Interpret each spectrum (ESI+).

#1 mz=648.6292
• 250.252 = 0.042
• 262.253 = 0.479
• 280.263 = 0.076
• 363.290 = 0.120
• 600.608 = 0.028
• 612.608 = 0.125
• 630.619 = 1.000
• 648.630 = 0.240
Likely formula C42H81NO3 ([M+H]+, ion C42H82NO3+). RT 8.6 min.
Peak formulas, by exact mass: 648.630 C42H82NO3+ precursor; 630.619 C42H80NO2+; 612.608 C42H78NO+; 280.263 C18H34NO+; 262.253 C18H32N+; 250.252 C17H32N+

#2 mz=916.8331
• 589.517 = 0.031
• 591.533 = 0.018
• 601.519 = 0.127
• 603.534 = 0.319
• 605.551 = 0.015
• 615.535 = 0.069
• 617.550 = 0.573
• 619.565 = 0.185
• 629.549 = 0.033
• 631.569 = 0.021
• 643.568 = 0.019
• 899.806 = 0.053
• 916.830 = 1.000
Lipid: TG 55:3 (C58H106O6, [M+NH4]+). RT 10.7 min.
Peak formulas, by exact mass: 916.830 C58H110NO6+ precursor; 899.806 C58H107O6+; 629.549 C41H73O4+; 619.565 C40H75O4+; 617.550 C40H73O4+; 615.535 C40H71O4+; 603.534 C39H71O4+; 601.519 C39H69O4+; 589.517 C38H69O4+

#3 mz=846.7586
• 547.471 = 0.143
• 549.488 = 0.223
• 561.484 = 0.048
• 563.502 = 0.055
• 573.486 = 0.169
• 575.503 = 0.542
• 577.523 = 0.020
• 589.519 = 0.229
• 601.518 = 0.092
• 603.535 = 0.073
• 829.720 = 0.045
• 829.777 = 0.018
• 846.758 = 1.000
Level 3: TG 50:3 | C53H96O6 | [M+NH4]+. Sum composition; the individual chains are not resolved. RT 10.7 min.
Peak formulas, by exact mass: 846.758 C53H100NO6+ precursor; 603.535 C39H71O4+; 601.518 C39H69O4+; 589.519 C38H69O4+; 575.503 C37H67O4+; 573.486 C37H65O4+; 563.502 C36H67O4+; 549.488 C35H65O4+; 547.471 C35H63O4+

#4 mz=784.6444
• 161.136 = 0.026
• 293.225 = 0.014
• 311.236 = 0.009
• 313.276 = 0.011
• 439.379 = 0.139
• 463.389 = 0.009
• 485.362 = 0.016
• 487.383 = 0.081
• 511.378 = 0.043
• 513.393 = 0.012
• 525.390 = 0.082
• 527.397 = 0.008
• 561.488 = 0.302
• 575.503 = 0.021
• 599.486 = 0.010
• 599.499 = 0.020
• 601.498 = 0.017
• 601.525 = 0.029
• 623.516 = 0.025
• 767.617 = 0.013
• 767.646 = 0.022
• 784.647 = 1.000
[M+NH4]+ of TG 46:6, C49H82O6 (rule-based lipid annotation). RT 9.1 min.
Peak formulas, by exact mass: 784.647 C49H86NO6+ precursor; 767.617 C49H83O6+; 601.525 C39H69O4+; 599.499 C39H67O4+; 575.503 C37H67O4+; 561.488 C36H65O4+; 513.393 C33H53O4+; 511.378 C33H51O4+; 487.383 C31H51O4+; 485.362 C31H49O4+; 439.379 C27H51O4+; 293.225 C22H29+

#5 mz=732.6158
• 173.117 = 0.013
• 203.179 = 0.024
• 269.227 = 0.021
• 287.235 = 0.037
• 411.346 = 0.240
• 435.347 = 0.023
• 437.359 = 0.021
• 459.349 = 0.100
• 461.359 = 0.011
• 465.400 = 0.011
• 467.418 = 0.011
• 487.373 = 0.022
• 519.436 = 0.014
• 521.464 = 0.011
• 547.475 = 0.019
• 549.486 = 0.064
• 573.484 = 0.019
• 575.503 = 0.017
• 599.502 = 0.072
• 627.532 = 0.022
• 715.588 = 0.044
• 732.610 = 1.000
Lipid: TG 42:4 (C45H78O6, [M+NH4]+). RT 8.8 min.
Peak formulas, by exact mass: 732.610 C45H82NO6+ precursor; 715.588 C45H79O6+; 627.532 C41H71O4+; 599.502 C39H67O4+; 575.503 C37H67O4+; 573.484 C37H65O4+; 549.486 C35H65O4+; 547.475 C35H63O4+; 459.349 C29H47O4+; 435.347 C27H47O4+; 411.346 C25H47O4+; 287.235 C20H31O+; 269.227 C20H29+; 203.179 C15H23+; 173.117 C9H17O3+

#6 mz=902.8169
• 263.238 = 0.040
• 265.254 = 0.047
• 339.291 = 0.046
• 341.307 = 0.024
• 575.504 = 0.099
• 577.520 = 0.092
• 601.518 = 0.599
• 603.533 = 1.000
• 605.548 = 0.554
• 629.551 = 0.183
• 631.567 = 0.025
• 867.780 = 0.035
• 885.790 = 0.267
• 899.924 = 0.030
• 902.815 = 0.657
[M+NH4]+ of TG 54:3, C57H104O6 (rule-based lipid annotation). RT 10.6 min.
Peak formulas, by exact mass: 902.815 C57H108NO6+ precursor; 885.790 C57H105O6+; 629.551 C41H73O4+; 605.548 C39H73O4+; 603.533 C39H71O4+; 601.518 C39H69O4+; 577.520 C37H69O4+; 575.504 C37H67O4+; 339.291 C21H39O3+; 265.254 C18H33O+; 263.238 C18H31O+

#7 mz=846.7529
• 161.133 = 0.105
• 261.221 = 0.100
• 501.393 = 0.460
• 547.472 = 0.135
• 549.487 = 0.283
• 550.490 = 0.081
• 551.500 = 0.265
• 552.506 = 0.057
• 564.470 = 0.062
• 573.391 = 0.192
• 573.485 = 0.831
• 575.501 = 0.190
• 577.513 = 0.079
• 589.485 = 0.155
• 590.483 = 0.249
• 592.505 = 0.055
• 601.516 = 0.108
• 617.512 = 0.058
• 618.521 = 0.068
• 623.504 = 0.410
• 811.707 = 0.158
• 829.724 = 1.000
The ion is C53H100NO6+. RT 9.1 min.
Peak formulas, by exact mass: 829.724 C53H97O6+; 617.512 C39H69O5+; 601.516 C39H69O4+; 590.483 C36H64NO5+; 589.485 C37H65O5+; 575.501 C37H67O4+; 573.485 C37H65O4+; 551.500 C35H67O4+; 549.487 C35H65O4+; 547.472 C35H63O4+; 261.221 C18H29O+; 161.133 C12H17+

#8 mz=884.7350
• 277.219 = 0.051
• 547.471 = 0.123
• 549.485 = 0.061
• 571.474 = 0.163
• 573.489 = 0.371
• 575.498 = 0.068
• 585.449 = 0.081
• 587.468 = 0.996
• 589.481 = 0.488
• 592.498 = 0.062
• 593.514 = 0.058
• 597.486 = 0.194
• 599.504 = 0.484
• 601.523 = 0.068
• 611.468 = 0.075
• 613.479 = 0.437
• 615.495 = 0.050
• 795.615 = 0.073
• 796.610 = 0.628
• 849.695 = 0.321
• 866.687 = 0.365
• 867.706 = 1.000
Likely formula C55H94O7 ([M+NH4]+, ion C55H98NO7+). RT 8.8 min.
Peak formulas, by exact mass: 867.706 C55H95O7+; 849.695 C55H93O6+; 615.495 C39H67O5+; 613.479 C39H65O5+; 611.468 C39H63O5+; 601.523 C39H69O4+; 599.504 C39H67O4+; 597.486 C39H65O4+; 593.514 C37H69O5+; 592.498 C36H66NO5+; 589.481 C37H65O5+; 587.468 C37H63O5+; 585.449 C37H61O5+; 573.489 C37H65O4+; 571.474 C37H63O4+; 549.485 C35H65O4+; 547.471 C35H63O4+

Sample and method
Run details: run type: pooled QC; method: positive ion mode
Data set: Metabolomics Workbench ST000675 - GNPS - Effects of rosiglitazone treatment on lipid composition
